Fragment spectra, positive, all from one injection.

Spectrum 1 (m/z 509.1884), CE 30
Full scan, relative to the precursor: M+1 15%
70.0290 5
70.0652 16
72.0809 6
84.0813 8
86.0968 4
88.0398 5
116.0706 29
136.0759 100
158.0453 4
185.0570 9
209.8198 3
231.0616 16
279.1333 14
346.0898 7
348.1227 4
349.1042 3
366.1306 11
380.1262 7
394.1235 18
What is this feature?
Ion C22H29N4O10+, likely [M+H]+ of C22H28N4O10; structure open. Confidence 0.97. tR 5.2 min.
Peak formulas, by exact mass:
70.0290 C3H4NO+
70.0652 C4H8N+
72.0809 C4H10N+
84.0813 C5H10N+
86.0968 C5H12N+
88.0398 C3H6NO2+
116.0706 C5H10NO2+
136.0759 C8H10NO+
158.0453 C6H8NO4+
231.0616 C8H11N2O6+
279.1333 C14H19N2O4+
348.1227 C21H18NO4+
366.1306 C16H20N3O7+
Ranked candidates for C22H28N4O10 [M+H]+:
NC(CC(=O)O)C(=O)NC(CC(=O)O)C(=O)NC(Cc1ccc(O)cc1)C(=O)N1CCCC1C(=O)O (in silico): 0.22
not listed: 0.78

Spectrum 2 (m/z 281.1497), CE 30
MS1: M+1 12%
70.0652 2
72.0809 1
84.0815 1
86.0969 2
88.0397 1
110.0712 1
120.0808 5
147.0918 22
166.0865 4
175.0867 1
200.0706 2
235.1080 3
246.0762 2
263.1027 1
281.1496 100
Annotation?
Tentative composition C14H21N2O4+. Confidence 0.66. tR 5.3 min.
Peak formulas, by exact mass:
70.0652 C4H8N+
86.0969 C5H12N+
88.0397 C3H6NO2+
120.0808 C8H10N+
147.0918 C9H11N2+
166.0865 C9H12NO2+
175.0867 C10H11N2O+
200.0706 C12H10NO2+
235.1080 C12H15N2O3+
281.1496 precursor

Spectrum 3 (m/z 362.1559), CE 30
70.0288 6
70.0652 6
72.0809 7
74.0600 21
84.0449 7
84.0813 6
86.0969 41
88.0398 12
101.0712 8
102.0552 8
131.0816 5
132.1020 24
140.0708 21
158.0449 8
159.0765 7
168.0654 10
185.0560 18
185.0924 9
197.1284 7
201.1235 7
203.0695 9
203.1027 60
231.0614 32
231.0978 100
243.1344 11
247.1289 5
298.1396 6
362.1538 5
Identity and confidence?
Ion C14H24N3O8+, likely [M+H]+ of C14H23N3O8; structure open. Confidence 1.00. tR 5.3 min.
Peak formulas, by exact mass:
70.0288 C3H4NO+
70.0652 C4H8N+
72.0809 C4H10N+
74.0600 C3H8NO+
84.0449 C4H6NO+
84.0813 C5H10N+
86.0969 C5H12N+
88.0398 C3H6NO2+
101.0712 C4H9N2O+
102.0552 C4H8NO2+
131.0816 C5H11N2O2+
132.1020 C6H14NO2+
140.0708 C7H10NO2+
158.0449 C6H8NO4+
159.0765 C6H11N2O3+
168.0654 C8H10NO3+
185.0560 C7H9N2O4+
185.0924 C8H13N2O3+
197.1284 C10H17N2O2+
201.1235 C9H17N2O3+
203.0695 C12H11O3+
203.1027 C8H15N2O4+
231.0614 C8H11N2O6+
231.0978 C9H15N2O5+
243.1344 C11H19N2O4+
247.1289 C10H19N2O5+
298.1396 C13H20N3O5+
362.1538 precursor
Ranked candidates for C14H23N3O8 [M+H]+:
Asp-Asp-Ile, CCC(C)C(NC(=O)C(CC(=O)O)NC(=O)C(N)CC(=O)O)C(=O)O: 0.05
Asp-Asp-Leu, CC(C)CC(NC(=O)C(CC(=O)O)NC(=O)C(N)CC(=O)O)C(=O)O: 0.05
not listed: 0.90

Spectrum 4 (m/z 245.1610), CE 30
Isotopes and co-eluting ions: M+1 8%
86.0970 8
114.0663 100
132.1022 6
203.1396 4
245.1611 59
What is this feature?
Ion C10H21N4O3+, likely [M+H]+ of C10H20N4O3; structure open. Class: Carboxylic acids and derivatives. Confidence 0.98. tR 5.3 min.
Peak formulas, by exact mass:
86.0970 C5H12N+
114.0663 C4H8N3O+
132.1022 C6H14NO2+
245.1611 precursor
Ranked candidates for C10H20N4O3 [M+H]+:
CCC(C)C(NC(=O)CN(C)C(=N)N)C(=O)O: 0.11
CC(C)CC(NC(=O)CN(C)C(=N)N)C(=O)O: 0.10
not listed: 0.79

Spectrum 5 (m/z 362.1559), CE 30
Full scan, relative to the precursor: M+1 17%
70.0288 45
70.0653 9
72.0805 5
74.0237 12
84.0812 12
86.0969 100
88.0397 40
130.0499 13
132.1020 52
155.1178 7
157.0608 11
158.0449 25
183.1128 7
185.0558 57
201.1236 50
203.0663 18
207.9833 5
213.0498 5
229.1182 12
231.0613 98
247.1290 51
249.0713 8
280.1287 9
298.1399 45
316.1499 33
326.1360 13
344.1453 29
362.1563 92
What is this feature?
Ion C14H24N3O8+, likely [M+H]+ of C14H23N3O8; structure open. Class: Polypeptides. Confidence 0.96. tR 5.4 min.
Peak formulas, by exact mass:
70.0288 C3H4NO+
70.0653 C4H8N+
72.0805 C4H10N+
74.0237 C2H4NO2+
84.0812 C5H10N+
86.0969 C5H12N+
88.0397 C3H6NO2+
130.0499 C5H8NO3+
132.1020 C6H14NO2+
155.1178 C8H15N2O+
157.0608 C6H9N2O3+
158.0449 C6H8NO4+
183.1128 C9H15N2O2+
185.0558 C7H9N2O4+
201.1236 C9H17N2O3+
203.0663 C7H11N2O5+
207.9833 C3H2N3O8+
229.1182 C10H17N2O4+
231.0613 C8H11N2O6+
247.1290 C10H19N2O5+
249.0713 C8H13N2O7+
280.1287 C13H18N3O4+
298.1399 C13H20N3O5+
316.1499 C13H22N3O6+
326.1360 C14H20N3O6+
344.1453 C14H22N3O7+
362.1563 precursor
Ranked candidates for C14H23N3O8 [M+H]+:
Asp-Asp-Leu, CC(C)CC(NC(=O)C(CC(=O)O)NC(=O)C(N)CC(=O)O)C(=O)O: 0.08
Asp-Asp-Ile, CCC(C)C(NC(=O)C(CC(=O)O)NC(=O)C(N)CC(=O)O)C(=O)O: 0.08
not listed: 0.84

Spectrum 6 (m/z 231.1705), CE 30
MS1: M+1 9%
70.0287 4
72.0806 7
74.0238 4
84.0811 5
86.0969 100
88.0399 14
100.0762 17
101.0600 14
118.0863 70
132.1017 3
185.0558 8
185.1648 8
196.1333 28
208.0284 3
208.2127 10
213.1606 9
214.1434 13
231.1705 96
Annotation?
Ion C11H23N2O3+, likely [M+H]+ of C11H22N2O3; structure open. Class: Carboxylic acids and derivatives. Confidence 0.97. tR 5.4 min.
Peak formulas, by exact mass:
72.0806 C4H10N+
74.0238 C2H4NO2+
84.0811 C5H10N+
86.0969 C5H12N+
88.0399 C3H6NO2+
100.0762 C5H10NO+
101.0600 C5H9O2+
118.0863 C5H12NO2+
185.1648 C10H21N2O+
196.1333 C11H18NO2+
213.1606 C11H21N2O2+
214.1434 C11H20NO3+
231.1705 precursor

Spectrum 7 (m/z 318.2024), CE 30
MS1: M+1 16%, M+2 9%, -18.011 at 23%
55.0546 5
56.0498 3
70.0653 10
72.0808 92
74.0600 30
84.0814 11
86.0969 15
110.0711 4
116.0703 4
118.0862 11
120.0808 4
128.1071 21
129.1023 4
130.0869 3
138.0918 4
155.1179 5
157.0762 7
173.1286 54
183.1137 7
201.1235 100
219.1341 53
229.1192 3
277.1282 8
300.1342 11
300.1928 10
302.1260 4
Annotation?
Ion C14H28N3O5+, likely [M+H]+ of C14H27N3O5; structure open. Confidence 0.99. tR 5.4 min.
Peak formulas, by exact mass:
55.0546 C4H7+
70.0653 C4H8N+
72.0808 C4H10N+
74.0600 C3H8NO+
84.0814 C5H10N+
86.0969 C5H12N+
118.0862 C5H12NO2+
128.1071 C7H14NO+
138.0918 C8H12NO+
155.1179 C8H15N2O+
157.0762 C10H9N2+
173.1286 C8H17N2O2+
183.1137 C9H15N2O2+
201.1235 C9H17N2O3+
219.1341 C9H19N2O4+
300.1928 C14H26N3O4+
Ranked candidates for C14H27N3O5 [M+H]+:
Val-Thr-Val, CC(C)C(N)C(=O)NC(C(=O)NC(C(=O)O)C(C)C)C(C)O: 0.49
not listed: 0.51

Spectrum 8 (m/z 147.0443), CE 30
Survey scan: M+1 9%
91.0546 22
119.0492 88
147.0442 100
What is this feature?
The ion is C9H7O2+. Confidence 1.00. tR 5.4 min.
Peak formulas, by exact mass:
91.0546 C7H7+
119.0492 C8H7O+
147.0442 precursor

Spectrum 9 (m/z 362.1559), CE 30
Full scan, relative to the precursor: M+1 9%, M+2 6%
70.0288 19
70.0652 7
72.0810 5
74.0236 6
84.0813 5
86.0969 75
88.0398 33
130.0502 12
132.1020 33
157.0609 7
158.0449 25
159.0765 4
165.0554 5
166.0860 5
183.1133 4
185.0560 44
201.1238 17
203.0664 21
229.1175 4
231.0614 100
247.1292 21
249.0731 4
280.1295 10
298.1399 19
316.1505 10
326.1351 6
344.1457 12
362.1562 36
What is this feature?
Ion C14H24N3O8+, likely [M+H]+ of C14H23N3O8; structure open. Confidence 0.98. tR 5.4 min.
Peak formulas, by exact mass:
70.0288 C3H4NO+
70.0652 C4H8N+
72.0810 C4H10N+
74.0236 C2H4NO2+
84.0813 C5H10N+
86.0969 C5H12N+
88.0398 C3H6NO2+
130.0502 C5H8NO3+
132.1020 C6H14NO2+
157.0609 C6H9N2O3+
158.0449 C6H8NO4+
165.0554 C9H9O3+
166.0860 C9H12NO2+
183.1133 C9H15N2O2+
185.0560 C7H9N2O4+
201.1238 C9H17N2O3+
203.0664 C7H11N2O5+
231.0614 C8H11N2O6+
247.1292 C10H19N2O5+
280.1295 C13H18N3O4+
298.1399 C13H20N3O5+
316.1505 C13H22N3O6+
326.1351 C14H20N3O6+
344.1457 C14H22N3O7+
362.1562 precursor
Ranked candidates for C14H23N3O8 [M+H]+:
Asp-Asp-Ile, CCC(C)C(NC(=O)C(CC(=O)O)NC(=O)C(N)CC(=O)O)C(=O)O: 0.12
Asp-Asp-Leu, CC(C)CC(NC(=O)C(CC(=O)O)NC(=O)C(N)CC(=O)O)C(=O)O: 0.11
not listed: 0.77

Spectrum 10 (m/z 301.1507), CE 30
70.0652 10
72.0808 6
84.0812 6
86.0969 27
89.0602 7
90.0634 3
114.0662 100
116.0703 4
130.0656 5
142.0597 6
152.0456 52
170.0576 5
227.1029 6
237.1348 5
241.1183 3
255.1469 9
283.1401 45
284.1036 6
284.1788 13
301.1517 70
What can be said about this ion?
Ion C12H21N4O5+, likely [M+H]+ of C12H20N4O5; structure open. Class: Carboxylic acids and derivatives. Confidence 0.97. tR 5.5 min.
Peak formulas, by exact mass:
70.0652 C4H8N+
72.0808 C4H10N+
84.0812 C5H10N+
86.0969 C5H12N+
89.0602 C4H9O2+
114.0662 C4H8N3O+
130.0656 C9H8N+
152.0456 C6H6N3O2+
227.1029 C10H15N2O4+
237.1348 C11H17N4O2+
283.1401 C12H19N4O4+
301.1517 precursor

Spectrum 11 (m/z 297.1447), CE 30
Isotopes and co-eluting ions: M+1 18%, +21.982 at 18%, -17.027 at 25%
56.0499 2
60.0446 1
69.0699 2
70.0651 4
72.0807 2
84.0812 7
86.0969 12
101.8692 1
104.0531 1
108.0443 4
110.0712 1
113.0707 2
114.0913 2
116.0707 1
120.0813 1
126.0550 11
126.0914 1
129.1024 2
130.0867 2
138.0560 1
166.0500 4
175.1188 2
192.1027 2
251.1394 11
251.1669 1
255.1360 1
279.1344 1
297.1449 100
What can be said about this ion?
Ion C14H21N2O5+, likely [M+H]+ of C14H20N2O5; structure open. Class: Carboxylic acids and derivatives. Confidence 0.85. tR 5.5 min.
Peak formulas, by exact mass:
56.0499 C3H6N+
60.0446 C2H6NO+
69.0699 C5H9+
70.0651 C4H8N+
72.0807 C4H10N+
84.0812 C5H10N+
86.0969 C5H12N+
108.0443 C6H6NO+
113.0707 C5H9N2O+
114.0913 C6H12NO+
116.0707 C5H10NO2+
120.0813 C8H10N+
126.0550 C6H8NO2+
126.0914 C7H12NO+
129.1024 C6H13N2O+
130.0867 C6H12NO2+
138.0560 C7H8NO2+
166.0500 C8H8NO3+
192.1027 C11H14NO2+
251.1394 C13H19N2O3+
279.1344 C14H19N2O4+
297.1449 precursor

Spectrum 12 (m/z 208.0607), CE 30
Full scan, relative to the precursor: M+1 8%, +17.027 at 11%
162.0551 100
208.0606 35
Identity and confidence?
The ion is C10H10NO4+. Confidence 0.98. tR 5.5 min.
Peak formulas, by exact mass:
162.0551 C9H8NO2+
208.0606 precursor

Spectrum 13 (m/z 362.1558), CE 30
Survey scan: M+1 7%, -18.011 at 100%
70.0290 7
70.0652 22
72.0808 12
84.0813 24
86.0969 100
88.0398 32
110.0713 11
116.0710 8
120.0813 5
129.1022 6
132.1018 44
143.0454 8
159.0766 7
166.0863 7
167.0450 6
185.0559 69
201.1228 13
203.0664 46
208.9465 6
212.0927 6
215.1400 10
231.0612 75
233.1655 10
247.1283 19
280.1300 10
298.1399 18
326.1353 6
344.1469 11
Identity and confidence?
Ion C14H24N3O8+, likely [M+H]+ of C14H23N3O8; structure open. Confidence 0.96. tR 5.6 min.
Peak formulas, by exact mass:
70.0290 C3H4NO+
70.0652 C4H8N+
72.0808 C4H10N+
84.0813 C5H10N+
86.0969 C5H12N+
88.0398 C3H6NO2+
110.0713 C5H8N3+
116.0710 C5H10NO2+
120.0813 C8H10N+
129.1022 C6H13N2O+
132.1018 C6H14NO2+
143.0454 C5H7N2O3+
159.0766 C6H11N2O3+
166.0863 C9H12NO2+
167.0450 C7H7N2O3+
185.0559 C7H9N2O4+
201.1228 C9H17N2O3+
203.0664 C7H11N2O5+
212.0927 C10H14NO4+
215.1400 C10H19N2O3+
231.0612 C8H11N2O6+
247.1283 C10H19N2O5+
280.1300 C13H18N3O4+
298.1399 C13H20N3O5+
326.1353 C14H20N3O6+
Ranked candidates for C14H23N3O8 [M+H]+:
Asp-Asp-Leu, CC(C)CC(NC(=O)C(CC(=O)O)NC(=O)C(N)CC(=O)O)C(=O)O: 0.08
Asp-Asp-Ile, CCC(C)C(NC(=O)C(CC(=O)O)NC(=O)C(N)CC(=O)O)C(=O)O: 0.08
not listed: 0.84

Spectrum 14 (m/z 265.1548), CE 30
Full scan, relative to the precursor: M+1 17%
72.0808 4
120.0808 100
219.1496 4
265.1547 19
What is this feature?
C14H20N2O3, seen as [M+H]+. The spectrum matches Phenylalanylvaline, CC(C)C(NC(=O)C(N)Cc1ccccc1)C(=O)O (MSI level 2). (Carboxylic acids and derivatives). tR 5.6 min.
Peak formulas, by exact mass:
72.0808 C4H10N+ valine immonium
120.0808 C8H10N+ phenylalanine immonium
219.1496 C13H19N2O+
265.1547 precursor

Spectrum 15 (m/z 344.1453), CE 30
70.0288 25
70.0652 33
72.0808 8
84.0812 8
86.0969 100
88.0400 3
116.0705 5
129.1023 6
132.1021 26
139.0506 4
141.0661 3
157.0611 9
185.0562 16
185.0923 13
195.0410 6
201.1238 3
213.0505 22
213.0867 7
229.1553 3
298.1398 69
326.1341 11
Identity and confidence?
The ion is C14H22N3O7+. Another ion of the same compound would help confirm this. Confidence 0.96. tR 5.6 min.
Peak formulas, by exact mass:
70.0288 C3H4NO+
70.0652 C4H8N+
72.0808 C4H10N+
84.0812 C5H10N+
86.0969 C5H12N+
116.0705 C5H10NO2+
129.1023 C6H13N2O+
132.1021 C6H14NO2+
139.0506 C6H7N2O2+
157.0611 C6H9N2O3+
185.0562 C7H9N2O4+
185.0923 C8H13N2O3+
195.0410 C8H7N2O4+
213.0505 C8H9N2O5+
213.0867 C9H13N2O4+
298.1398 C13H20N3O5+
326.1341 C14H20N3O6+

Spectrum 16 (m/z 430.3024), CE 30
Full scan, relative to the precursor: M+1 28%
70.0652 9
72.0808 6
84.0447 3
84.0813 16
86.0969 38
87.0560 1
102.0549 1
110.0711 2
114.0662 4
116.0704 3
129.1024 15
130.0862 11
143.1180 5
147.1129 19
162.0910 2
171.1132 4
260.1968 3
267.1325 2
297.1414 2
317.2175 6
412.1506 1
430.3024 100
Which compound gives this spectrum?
Ion C20H40N5O5+, likely [M+H]+ of C20H39N5O5; structure open. Class: Polypeptides. Confidence 0.99. tR 5.6 min.
Peak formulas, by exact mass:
70.0652 C4H8N+
72.0808 C4H10N+
84.0447 C4H6NO+
84.0813 C5H10N+
86.0969 C5H12N+
110.0711 C5H8N3+
114.0662 C4H8N3O+
116.0704 C5H10NO2+
129.1024 C6H13N2O+
130.0862 C6H12NO2+
143.1180 C7H15N2O+
147.1129 C6H15N2O2+
162.0910 C10H12NO+
171.1132 C8H15N2O2+
260.1968 C12H26N3O3+
430.3024 precursor

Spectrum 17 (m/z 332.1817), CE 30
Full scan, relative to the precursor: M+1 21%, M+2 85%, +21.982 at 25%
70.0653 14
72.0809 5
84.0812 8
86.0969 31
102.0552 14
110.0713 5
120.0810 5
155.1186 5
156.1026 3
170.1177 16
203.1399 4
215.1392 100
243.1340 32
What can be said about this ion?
Ion C14H26N3O6+, likely [M+H]+ of C14H25N3O6; structure open. Confidence 0.96. tR 5.6 min.
Peak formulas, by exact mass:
70.0653 C4H8N+
72.0809 C4H10N+
84.0812 C5H10N+
86.0969 C5H12N+
102.0552 C4H8NO2+
110.0713 C5H8N3+
120.0810 C8H10N+
155.1186 C8H15N2O+
170.1177 C9H16NO2+
215.1392 C10H19N2O3+
243.1340 C11H19N2O4+

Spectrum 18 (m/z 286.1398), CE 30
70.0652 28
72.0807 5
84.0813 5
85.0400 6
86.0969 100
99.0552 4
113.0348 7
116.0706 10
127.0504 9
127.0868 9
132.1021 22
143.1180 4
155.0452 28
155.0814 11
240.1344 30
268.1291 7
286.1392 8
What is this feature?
Ion C12H20N3O5+, likely [M+H]+ of C12H19N3O5; structure open. Confidence 0.88. tR 5.6 min.
Peak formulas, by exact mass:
70.0652 C4H8N+
72.0807 C4H10N+
84.0813 C5H10N+
85.0400 C3H5N2O+
86.0969 C5H12N+
113.0348 C4H5N2O2+
116.0706 C5H10NO2+
127.0504 C5H7N2O2+
127.0868 C6H11N2O+
132.1021 C6H14NO2+
143.1180 C7H15N2O+
155.0452 C6H7N2O3+
155.0814 C7H11N2O2+
240.1344 C11H18N3O3+
268.1291 C12H18N3O4+
286.1392 precursor
Ranked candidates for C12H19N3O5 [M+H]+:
CC(C)CC(NC(=O)CCC1NC(=O)NC1=O)C(=O)O: 0.25
not listed: 0.75

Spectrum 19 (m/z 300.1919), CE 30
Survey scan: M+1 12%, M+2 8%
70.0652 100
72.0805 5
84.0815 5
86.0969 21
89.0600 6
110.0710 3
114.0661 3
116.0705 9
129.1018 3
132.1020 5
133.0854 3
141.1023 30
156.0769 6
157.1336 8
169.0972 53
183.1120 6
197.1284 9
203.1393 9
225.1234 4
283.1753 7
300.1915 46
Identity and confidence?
Ion C14H26N3O4+, likely [M+H]+ of C14H25N3O4; structure open. Confidence 0.97. tR 5.6 min.
Peak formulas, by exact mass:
70.0652 C4H8N+
72.0805 C4H10N+
84.0815 C5H10N+
86.0969 C5H12N+
116.0705 C5H10NO2+
132.1020 C6H14NO2+
141.1023 C7H13N2O+
156.0769 C6H10N3O2+
157.1336 C8H17N2O+
169.0972 C8H13N2O2+
197.1284 C10H17N2O2+
203.1393 C9H19N2O3+
225.1234 C11H17N2O3+
300.1915 precursor
Ranked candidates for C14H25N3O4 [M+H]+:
Ala-Ile-Pro, CCC(C)C(NC(=O)C(C)N)C(=O)N1CCCC1C(=O)O: 0.20
Ala-Leu-Pro, CC(C)CC(NC(=O)C(C)N)C(=O)N1CCCC1C(=O)O: 0.07
not listed: 0.73

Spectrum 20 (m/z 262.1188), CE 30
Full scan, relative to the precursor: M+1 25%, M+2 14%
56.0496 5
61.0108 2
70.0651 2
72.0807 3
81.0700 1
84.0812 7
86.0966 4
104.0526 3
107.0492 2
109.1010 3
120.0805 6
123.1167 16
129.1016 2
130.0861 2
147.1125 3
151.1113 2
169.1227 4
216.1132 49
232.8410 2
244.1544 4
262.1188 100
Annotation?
Tentative composition C13H16N3O3+. Confidence 0.51. tR 5.6 min.
Peak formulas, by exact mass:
56.0496 C3H6N+
70.0651 C4H8N+
72.0807 C4H10N+
84.0812 C5H10N+
86.0966 C5H12N+
109.1010 C8H13+
120.0805 C8H10N+
130.0861 C6H12NO2+
216.1132 C12H14N3O+
262.1188 precursor

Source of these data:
Instrument: Thermo Q Exactive Orbitrap
Preparation in this study: Intestinal contents lysed in acetonitrile/methanol/ammonium bicarbonate, proteins precipitated with methanol, dried and reconstituted; RPLC positive mode on Hypersil Gold C18, Q Exactive HF Orbitrap, 30 min gradient.
Run type: pooled QC
Sample: material: Feces; chromatography: Reversed phase; Thermo Hypersil GOLD aQ (100 x 2.1mm,1.9um)
Title: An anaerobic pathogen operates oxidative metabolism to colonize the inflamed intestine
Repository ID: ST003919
